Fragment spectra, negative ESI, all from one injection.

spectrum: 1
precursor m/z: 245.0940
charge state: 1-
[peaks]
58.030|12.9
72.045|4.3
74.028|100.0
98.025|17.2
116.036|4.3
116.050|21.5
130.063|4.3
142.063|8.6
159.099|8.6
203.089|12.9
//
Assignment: [M-H]- of N-Acetyltryptophan (C13H14N2O3); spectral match. CC(=O)NC(Cc1c[nH]c2ccccc12)C(=O)O. Belongs to Carboxylic acids and derivatives. Retention 3.3 min.

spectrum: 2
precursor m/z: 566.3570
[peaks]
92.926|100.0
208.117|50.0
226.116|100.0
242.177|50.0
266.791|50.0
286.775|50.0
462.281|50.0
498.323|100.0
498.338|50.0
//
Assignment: Unassigned. Retention 3.4 min.

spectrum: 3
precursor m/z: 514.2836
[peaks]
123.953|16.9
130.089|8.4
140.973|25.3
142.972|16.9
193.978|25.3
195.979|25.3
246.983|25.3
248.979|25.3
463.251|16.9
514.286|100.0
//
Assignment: No confident match or formula. Retention 3.5 min.

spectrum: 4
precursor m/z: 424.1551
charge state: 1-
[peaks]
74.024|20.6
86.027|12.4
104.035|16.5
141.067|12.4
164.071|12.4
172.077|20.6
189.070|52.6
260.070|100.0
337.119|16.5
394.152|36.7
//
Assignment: Assigned ions: 172.077 C11H10NO-, 74.024 C2H4NO2-. C19H26N3O6S-; most likely C19H27N3O6S as [M-H]-. No structure assigned. Class: Polypeptides. Retention 3.6 min.
Structure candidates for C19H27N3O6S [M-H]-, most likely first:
CSCCC(NC(C)=O)C(=O)NC(Cc1ccccc1)C(=O)NC(CO)C(=O)O (in silico): 0.22
not listed: 0.78

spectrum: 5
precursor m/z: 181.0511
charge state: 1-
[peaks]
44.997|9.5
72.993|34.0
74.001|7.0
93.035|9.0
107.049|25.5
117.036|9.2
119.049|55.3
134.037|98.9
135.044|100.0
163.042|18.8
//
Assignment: [M-H]- of Hydroxyphenyllactic acid (C9H10O4); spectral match. O=C(O)C(O)Cc1ccc(O)cc1. Class: Phenylpropanoic acids. Retention 3.6 min.

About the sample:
Species: Homo sapiens
Acquired on: ABI Sciex 6600 TripleTOF
This injection: strain: PLC/PRF/5 (PLC) hepatocellular carcinoma cell line; genotype: wild type; material: Cultured cells; chromatography: HILIC; ACQUITY UPLC BEH Amide (100 x 2.1mm,1.7um)
Dataset: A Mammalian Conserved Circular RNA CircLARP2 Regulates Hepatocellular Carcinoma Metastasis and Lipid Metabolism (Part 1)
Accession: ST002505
